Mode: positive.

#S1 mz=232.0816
(83.049, 1)
(84.044, 84) C4H6NO+
(85.028, 14) C4H5O2+
(94.065, 2)
(96.044, 6) C5H6NO+
(98.060, 18) C5H8NO+
(110.060, 2)
(112.076, 28) C6H10NO+
(114.055, 84) C5H8NO2+
(122.060, 2)
(126.055, 43) C6H8NO2+
(127.032, 3)
(130.050, 65) C5H8NO3+
(138.055, 24) C7H8NO2+ loss of C2H6O4
(140.071, 99) C7H10NO2+ loss of C2H4O4
(142.050, 100) C6H8NO3+ loss of C3H6O3
(156.066, 4) C7H10NO3+ loss of C2H4O3
(168.066, 71) C8H10NO3+ loss of CH2O2 + H2O
(170.044, 5) C7H8NO4+ loss of C2H6O2
(172.060, 26) C7H10NO4+ loss of C2H4O2
(184.060, 34) C8H10NO4+ loss of CH4O2
(186.015, 5)
(186.040, 5) C7H8NO5+ loss of C2H6O
(186.076, 14) C8H12NO4+ loss of CH2O2
(196.061, 1)
(202.071, 13) C8H12NO5+ loss of CH2O
(214.071, 41) C9H12NO5+ loss of H2O
(232.080, 4) precursor
Assignment: C9H14NO6+; most likely C9H13NO6 as [M+H]+. No structure assigned. (p = 0.73). Observed at 3.8 min.

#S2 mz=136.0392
(71.929, 5)
(72.937, 14)
(76.933, 5)
(80.013, 6) C4H2NO+ loss of C3H4O
(80.050, 23) C5H6N+ loss of C2O2
(82.005, 47) C4H2O2+•
(90.948, 13)
(91.054, 11)
(94.040, 3)
(94.944, 3)
(107.951, 5)
(108.044, 56) C6H6NO+ loss of CO
(108.081, 3)
(108.958, 5)
(110.024, 2)
(117.959, 5)
(118.065, 5)
(119.035, 6)
(119.049, 4)
(123.946, 3)
(125.961, 11)
(131.019, 2)
(136.039, 100) precursor
Assignment: Composition C7H6NO2+; not identified further. (p = 1.00). Observed at 3.3 min.

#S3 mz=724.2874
(73.029, 4)
(85.029, 5) C4H5O2+
(86.097, 100) C5H12N+
(97.028, 11) C5H5O2+
(99.044, 9) C5H7O2+
(115.039, 5) C5H7O3+
(117.055, 6) C5H9O3+
(126.055, 2)
(132.102, 82) C6H14NO2+
(135.065, 23) C5H11O4+
(138.055, 7) C7H8NO2+
(139.058, 1)
(141.018, 3)
(153.076, 58) C5H13O5+
(168.066, 1)
(204.086, 1)
(219.052, 1)
(273.061, 1)
(285.117, 1)
(447.345, 4)
(532.436, 2)
(578.436, 2)
Assignment: Formula only (level 4): C28H45N5O17, [M+H]+. Observed at 2.0 min.

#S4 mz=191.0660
(70.029, 100) C3H4NO+
(71.013, 6) C3H3O2+
(73.029, 14) C3H5O2+
(74.006, 12)
(74.024, 52) C2H4NO2+
(76.040, 74) C2H6NO2+
(84.044, 13) C4H6NO+
(85.028, 10) C4H5O2+
(88.039, 17) C3H6NO2+
(97.028, 8) C5H5O2+ loss of CH6N2O3
(98.975, 12)
(110.013, 7)
(110.024, 9) C5H4NO2+ loss of CH7NO3
(116.986, 12)
(119.018, 14)
(128.071, 6)
(130.050, 5) C5H8NO3+ loss of CH3NO2
(132.958, 9)
(134.997, 12)
(143.019, 6)
(145.061, 65) C5H9N2O3+ loss of CH2O2
(146.997, 9)
(158.997, 8)
(161.029, 7)
(174.076, 6)
(177.008, 9)
(189.007, 6)
(191.067, 16) precursor
Assignment: C6H11N2O5+; most likely C6H10N2O5 as [M+H]+. No structure assigned. (p = 0.96). Observed at 1.5 min.
Structure candidates for C6H10N2O5 [M+H]+, most likely first: H-ASP(GLY-OH)-OH, NC(CC(=O)NCC(=O)O)C(=O)O 40%; NC(CC(=O)O)C(=O)NCC(=O)O 11%; not listed 49%

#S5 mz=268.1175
(91.054, 17) C7H7+
(98.060, 9) C5H8NO+
(103.039, 5) C4H7O3+
(103.054, 11) C8H7+
(105.070, 15) C8H9+
(119.073, 5)
(120.081, 76) C8H10N+
(130.065, 5) C9H8N+
(131.049, 7) C9H7O+
(132.081, 20) C9H10N+
(134.096, 13) C9H12N+
(136.062, 37)
(144.081, 24) C10H10N+
(162.091, 48) C10H12NO+
(166.086, 35) C9H12NO2+
(168.080, 11) C12H10N+
(170.914, 5)
(176.993, 5)
(186.091, 10) C12H12NO+ loss of CH6O4
(188.924, 28)
(204.103, 12) C12H14NO2+ loss of CH2O2 + H2O
(208.097, 23) C11H14NO3+ loss of C2H4O2
(222.113, 100) C12H16NO3+ loss of CH2O2
(226.940, 5)
(232.096, 10) C13H14NO3+ loss of 2 H2O
(244.950, 5)
(250.107, 5) C13H16NO4+ loss of H2O
(268.118, 33) precursor
Assignment: C13H18NO5+; most likely C13H17NO5 as [M+H]+. No structure assigned. (p = 0.95). Observed at 4.7 min.

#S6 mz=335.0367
(73.029, 8) C3H5O2+
(84.044, 20) C4H6NO+
(85.028, 66) C4H5O2+
(98.975, 10)
(101.023, 14) C4H5O3+
(116.986, 11)
(120.007, 17)
(129.012, 9) C3H7ClFO2+
(130.050, 22) C5H8NO3+
(134.005, 7)
(143.010, 37)
(152.015, 10) C4H4F2NO3+
(158.996, 10)
(161.012, 6)
(176.015, 12) C6H4F2NO3+
(177.007, 7) C2H7ClFN2O4+
(192.010, 7) C6H4F2NO4+
(198.010, 17)
(207.015, 20) C4H4FN4O5+
(212.056, 7)
(221.014, 17)
(230.018, 100)
(240.051, 10)
(248.992, 12)
(267.002, 28)
(272.076, 7)
(285.012, 9)
(289.102, 11)
Assignment: Formula only (level 4): C8H10ClF3N4O5, [M+H]+. Observed at 3.1 min.

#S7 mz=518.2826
(70.065, 82) C4H8N+
(72.081, 10) C4H10N+
(74.060, 9) C3H8NO+
(84.044, 9) C4H6NO+
(84.081, 10) C5H10N+
(86.097, 6) C5H12N+
(101.071, 8) C4H9N2O+
(102.055, 2)
(116.071, 2)
(127.087, 3)
(128.107, 3)
(129.066, 2)
(129.102, 13) C6H13N2O+
(130.050, 3)
(171.113, 9) C8H15N2O2+
(173.129, 44) C8H17N2O2+
(181.096, 2)
(187.072, 2)
(199.108, 12) C9H15N2O3+
(201.123, 21) C9H17N2O3+
(217.119, 100) C9H17N2O4+
(257.115, 3)
(300.155, 3)
(302.170, 8) C13H24N3O5+
(318.166, 25) C13H24N3O6+
(487.667, 2)
(500.270, 3)
(518.279, 2) precursor
Assignment: C22H40N5O9+; most likely C22H39N5O9 as [M+H]+. No structure assigned. Class: Polypeptides. (p = 0.97). Observed at 7.3 min.

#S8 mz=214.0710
(70.065, 3)
(83.049, 1)
(84.044, 48) C4H6NO+
(85.029, 3)
(94.065, 3)
(96.044, 7) C5H6NO+
(98.060, 28) C5H8NO+
(112.076, 27) C6H10NO+
(114.055, 70) C5H8NO2+
(115.964, 1)
(122.060, 2)
(126.055, 68) C6H8NO2+ loss of C3H4O3
(130.050, 10) C5H8NO3+ loss of C4H4O2
(140.071, 100) C7H10NO2+ loss of C2H2O3
(142.050, 67) C6H8NO3+ loss of C3H4O2
(144.066, 2)
(150.055, 2)
(160.061, 1)
(168.066, 87) C8H10NO3+ loss of CH2O2
(170.045, 1)
(172.060, 30) C7H10NO4+ loss of C2H2O
(186.076, 7) C8H12NO4+ loss of CO
(190.953, 2)
(190.984, 2)
(196.060, 2)
(196.097, 1)
(203.938, 2)
(214.071, 22) precursor
Assignment: Composition C9H12NO5+; not identified further. (p = 1.00). Observed at 3.8 min.

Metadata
Species: Solanum lycopersicum
MS platform: Q Exactive
Preparation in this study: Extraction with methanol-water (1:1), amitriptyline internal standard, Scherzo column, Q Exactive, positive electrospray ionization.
Sample metadata: material: Stem; extract: methanol-water (1:1); method: Scherzo column, positive ESI, Q Exactive
Title: Tomato Endophyte Positive Mode
